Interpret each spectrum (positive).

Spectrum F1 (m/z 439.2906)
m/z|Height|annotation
98.050|5.7|
108.080|3.3|
120.083|4.4|
124.107|6.2|
135.004|4.3|C2H3N2O5+
140.074|5.4|
152.093|5.0|C5H14NO4+
155.158|5.6|
162.117|5.6|
167.156|5.3|
183.149|37.6|C10H19N2O+
183.174|5.0|C12H23O+
184.145|4.2|C9H18N3O+
194.118|4.7|C11H16NO2+
195.118|11.2|C15H15+
211.145|12.9|C11H19N2O2+
213.129|4.0|
229.077|3.4|
229.157|81.0|C14H19N3+•
229.197|3.7|
230.159|16.7|
319.681|5.4|
323.224|4.4|
326.209|100.0|
327.216|15.0|
357.132|3.5|
373.142|3.9|
437.207|5.2|
Call: C22H39N4O5+; most likely C22H38N4O5 as [M+H]+. No structure assigned. Confidence 0.94. tR 188 s.
Candidates for C22H38N4O5 [M+H]+, with the chance of each: CC(C)CC(N)C(=O)N1CCCC1C(=O)N1CCCC1C(=O)NC(CC(C)C)C(=O)O, p=0.13 | CCC(C)C(N)C(=O)N1CCCC1C(=O)N1CCCC1C(=O)NC(CC(C)C)C(=O)O (in silico), p=0.06 | CCC(C)C(N)C(=O)N1CCCC1C(=O)N1CCCC1C(=O)NC(C(=O)O)C(C)CC (in silico), p=0.05 | CCC(C)C(NC(=O)C1CCCN1C(=O)C1CCCN1C(=O)C(N)CC(C)C)C(=O)O (in silico), p=0.04 | none of these, p=0.72

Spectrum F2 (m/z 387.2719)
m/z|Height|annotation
178.124|23.6|C11H16NO+
179.129|3.6|
205.134|100.0|C12H17N2O+
206.137|11.6|
Call: Ion formula C20H36N4NaO2+; adduct and structure open. Confidence 0.98. tR 211 s.

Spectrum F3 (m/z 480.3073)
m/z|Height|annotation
95.089|10.4|
97.101|5.2|C7H13+
98.986|3.6|
121.106|4.3|
125.093|3.2|
135.122|5.6|
147.120|3.0|
149.134|3.5|
155.010|5.8|C3H8O5P+
173.027|5.4|
216.067|3.5|
247.250|6.8|
265.251|6.0|C18H33O+
287.181|3.2|
308.298|20.2|
309.296|3.3|
321.282|3.7|
339.292|100.0|C21H39O3+
339.347|3.3|
340.294|20.4|
Call: LPE 18:1, C23H46NO7P, [M+H]+; lysophosphatidylethanolamine by its class-specific fragments. tR 367 s.

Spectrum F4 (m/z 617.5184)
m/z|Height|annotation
320.255|100.0|C18H35NNaO2+
321.257|22.5|
322.260|3.6|
539.996|4.7|
Call: Ion formula C36H70N2NaO4+; adduct and structure open. Confidence 0.96. tR 386 s.

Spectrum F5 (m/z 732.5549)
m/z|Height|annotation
102.068|15.9|
111.117|9.1|C8H15+
123.122|14.3|
137.068|9.5|
144.076|9.6|
171.095|15.5|
187.146|12.2|
195.874|8.7|
221.135|9.5|
233.068|10.3|C12H11NO4+•
239.228|9.2|
315.170|9.8|C16H28O4P+
323.150|11.4|
325.280|9.0|
339.198|8.8|C22H27O3+
339.287|10.6|C21H39O3+
340.108|9.0|
347.198|12.4|C17H32O5P+
353.302|15.1|
358.204|9.0|C21H28NO4+
377.237|21.6|
379.309|9.4|
563.493|12.7|
589.516|11.1|C38H69O4+
591.533|100.0|C38H71O4+
592.539|38.8|
598.220|9.1|
730.500|16.5|
Call: Level 3: PE 35:1 | C40H78NO8P | [M+H]+. Only the total of carbons and double bonds is known. tR 421 s.

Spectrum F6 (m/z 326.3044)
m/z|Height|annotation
95.088|17.8|
97.102|19.1|C7H13+
98.049|7.1|
105.071|11.7|C8H9+
107.082|14.8|
109.103|31.2|
121.095|9.6|
124.120|6.6|
125.098|6.0|
126.088|6.5|
135.116|34.7|C10H15+
137.125|8.4|
149.127|7.2|
166.173|7.8|
182.150|10.0|
197.122|7.7|
205.203|6.6|
247.225|8.3|
265.247|14.8|
267.158|8.3|
268.264|10.0|C17H34NO+ (loss of C3H6O)
279.261|6.7|
281.216|7.0|
303.192|6.1|
308.294|100.0|C20H38NO+ (loss of H2O)
309.288|65.8|
310.280|9.3|
310.301|6.6|
Call: Ion formula C20H40NO2+; adduct and structure open. Confidence 1.00. tR 424 s.

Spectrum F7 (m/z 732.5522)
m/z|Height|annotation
95.086|9.4|C7H11+
102.067|7.2|
107.078|7.5|
111.118|7.2|C8H15+
135.107|10.4|
137.071|6.8|
155.086|7.2|C12H11+
157.123|9.8|C9H17O2+
165.162|12.2|
175.129|7.6|
261.257|7.2|C19H33+
278.152|8.8|
279.269|18.3|C19H35O+
308.293|6.9|C20H38NO+
314.282|7.4|
322.314|13.6|
325.269|11.8|
353.322|9.4|C26H41+
448.289|7.9|
514.790|9.2|
547.439|7.4|
589.528|10.3|
591.535|100.0|C38H71O4+
592.541|55.5|C34H75NO4P+
593.621|7.9|
690.706|7.8|
729.489|14.8|
730.452|9.1|
Call: phosphatidylethanolamine; PE 35:1; C40H78NO8P; [M+H]+. tR 517 s.

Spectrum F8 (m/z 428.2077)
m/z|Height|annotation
95.102|4.4|
108.051|4.3|
121.063|15.3|
124.118|3.9|
131.089|4.0|C7H15S+
135.084|12.5|C6H15OS+
135.113|8.1|
149.098|36.3|
163.113|13.8|C11H15O+
166.981|6.1|
167.995|47.7|C7H6NS2+
168.987|3.9|
175.113|6.0|
189.129|4.0|
191.142|82.2|C13H19O+
192.153|14.4|
205.157|6.5|
206.156|6.6|C10H24NOS+
231.127|4.9|
243.103|4.6|
260.023|54.6|
261.024|6.2|
261.218|4.9|
316.082|66.3|C17H18NOS2+
317.087|12.5|
372.147|45.1|C21H26NOS2+ (loss of C4H8)
373.144|11.2|
428.207|100.0|C25H34NOS2+ (precursor)
Call: C25H34NOS2+; most likely C25H33NOS2 as [M+H]+. No structure assigned. Confidence 0.90. tR 518 s.

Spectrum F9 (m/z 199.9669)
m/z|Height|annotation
108.005|9.1|
122.007|12.3|C6H4NS+ (loss of CH2S2)
138.966|20.8|
139.976|7.3|
140.040|10.1|
159.948|10.8|C5H4S3+•
165.977|77.0|C7H4NS2+ (loss of H2S)
166.985|100.0|C7H5NS2+•
167.990|9.3|
168.976|3.8|
171.121|20.6|
184.009|9.4|
Call: C7H6NS3+; most likely C7H5NS3 as [M+H]+. No structure assigned. Confidence 0.95. tR 519 s.
Candidates for C7H5NS3 [M+H]+, with the chance of each: 2-(disulfanyl)-1,3-benzothiazole, SSc1nc2ccccc2s1, p=0.28 | none of these, p=0.72

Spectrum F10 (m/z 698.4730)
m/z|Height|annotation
95.087|5.7|C7H11+
96.090|5.4|
106.068|5.3|
108.101|5.0|
120.982|4.7|
123.128|4.7|
145.102|5.0|C11H13+
157.102|7.0|C12H13+
161.130|4.7|
186.141|5.7|
208.214|8.3|
221.080|8.7|C12H13O4+
259.204|8.2|C18H27O+
267.094|9.7|
281.349|4.8|
299.044|4.5|
299.269|5.3|
302.257|12.9|
333.252|6.4|
339.282|4.6|
371.248|5.2|
378.318|4.4|C27H40N+
398.262|5.2|
557.460|100.0|C36H61O4+
558.463|43.3|
559.461|10.3|
603.537|10.2|
695.589|4.5|
Call: Fragments are those of a phosphatidylethanolamine. Mass fits PE 33:4, C38H68NO8P, as [M+H]+. Sum composition; the individual chains are not resolved. tR 523 s.

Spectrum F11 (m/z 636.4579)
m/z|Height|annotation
95.083|9.8|
109.101|4.6|C8H13+
123.119|10.4|
197.190|19.7|C13H25O+
198.191|3.6|
225.225|9.6|
240.227|11.5|
268.257|4.5|
271.232|6.1|
273.105|3.4|
299.257|4.5|C18H35O3+
495.437|100.0|C31H59O4+
496.437|33.3|C30H58NO4+
497.430|8.0|
524.329|3.0|
633.433|5.9|
634.447|4.1|
636.459|5.9|C33H67NO8P+ (precursor)
Call: Lipid: PE 28:0 (C33H66NO8P, [M+H]+). tR 530 s.

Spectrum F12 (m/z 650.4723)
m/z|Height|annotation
111.117|8.3|C8H15+
115.090|9.5|
123.114|6.9|
151.156|10.3|
211.066|20.2|
211.212|11.4|
212.210|9.6|
226.226|14.4|
240.227|10.9|
254.251|13.1|
271.235|7.0|
285.256|8.4|C21H33+
286.163|7.2|C14H24NO5+
319.189|8.4|C19H27O4+
509.460|100.0|C32H61O4+
510.460|31.2|
536.302|7.1|
536.340|7.7|
537.335|8.3|
586.408|6.5|
587.430|19.8|
588.442|15.3|C32H63NO6P+ (loss of C2H6O2)
589.430|7.0|
601.366|7.2|
646.645|7.8|
647.437|32.3|
647.464|29.2|
648.456|27.3|
Call: Fragments are those of a phosphatidylethanolamine. Mass fits PE 29:0, C34H68NO8P, as [M+H]+. Only the total of carbons and double bonds is known. tR 570 s.

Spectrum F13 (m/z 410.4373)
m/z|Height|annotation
121.102|3.1|
206.100|6.2|
256.263|5.1|C16H34NO+
284.296|100.0|C18H38NO+
285.298|12.7|
326.341|26.6|C21H44NO+ (loss of C6H12)
327.346|13.8|
408.422|7.0|
Call: C27H56NO+; most likely C27H55NO as [M+H]+. No structure assigned. Confidence 0.95. tR 577 s.
Candidates for C27H55NO [M+H]+, with the chance of each: N-nonyloctadecanamide, CCCCCCCCCCCCCCCCCC(=O)NCCCCCCCCC, p=0.13 | N-(7-methyloctyl)octadecanamide, CCCCCCCCCCCCCCCCCC(=O)NCCCCCCC(C)C, p=0.04 | none of these, p=0.83

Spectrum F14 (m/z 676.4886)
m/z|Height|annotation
95.079|10.7|
107.060|3.5|
115.091|6.0|
120.971|7.2|
121.093|4.3|
125.132|9.4|C9H17+
135.111|4.5|
148.119|4.9|
155.006|4.5|
159.076|3.6|
219.176|5.4|C15H23O+
225.222|29.9|C15H29O+
227.225|4.9|
237.221|10.4|C16H29O+
240.266|4.3|
268.245|4.3|
281.266|4.9|
282.244|3.5|
308.309|4.4|
312.252|5.5|C18H34NO3+
313.260|3.7|
510.453|4.9|C31H60NO4+
535.469|100.0|C34H63O4+
536.473|26.9|
537.477|7.3|
588.460|6.0|C36H62NO5+ (loss of H9O3P)
616.532|3.6|
630.383|3.9|
Call: PE 31:1, C36H70NO8P, [M+H]+; phosphatidylethanolamine by its class-specific fragments. Only the total of carbons and double bonds is known. tR 591 s.

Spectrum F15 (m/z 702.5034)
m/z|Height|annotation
95.082|15.5|
95.094|18.2|
111.126|15.1|
123.112|27.4|
133.105|22.5|
135.113|18.6|
149.135|23.3|
155.019|20.3|
162.065|21.3|
163.139|16.6|
164.002|17.0|
183.186|17.2|
184.910|17.4|
226.941|18.2|
237.229|40.7|
251.241|36.2|
362.904|17.6|
521.671|17.6|
536.471|23.1|
558.364|22.1|C30H55O7P+•
561.494|100.0|
562.457|24.7|C31H65NO5P+
562.493|31.3|C32H69NO4P+
562.555|18.2|C37H72NO2+
563.467|23.9|C35H63O5+
563.524|26.6|
603.565|21.7|
698.475|17.2|
Call: Fragments are those of a phosphatidylethanolamine. Mass fits PE 33:2, C38H72NO8P, as [M+H]+. Only the total of carbons and double bonds is known. tR 739 s.

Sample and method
Species: Trachymyrmex septentrionalis fungus garden (with Leucoagaricus fungus)
Acquired on: maXis
Material: fungus garden
Latitude and longitude as deposited: 35.86 N, 78.76 W
Health: healthy
Setting: North Carolina (colony collection site)
Extract: dichloromethane-methanol 2:1
Method: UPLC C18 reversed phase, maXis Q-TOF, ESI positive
Dataset: Fungus-growing T. septentrionalis Gardens Extracts LC-MS/MS
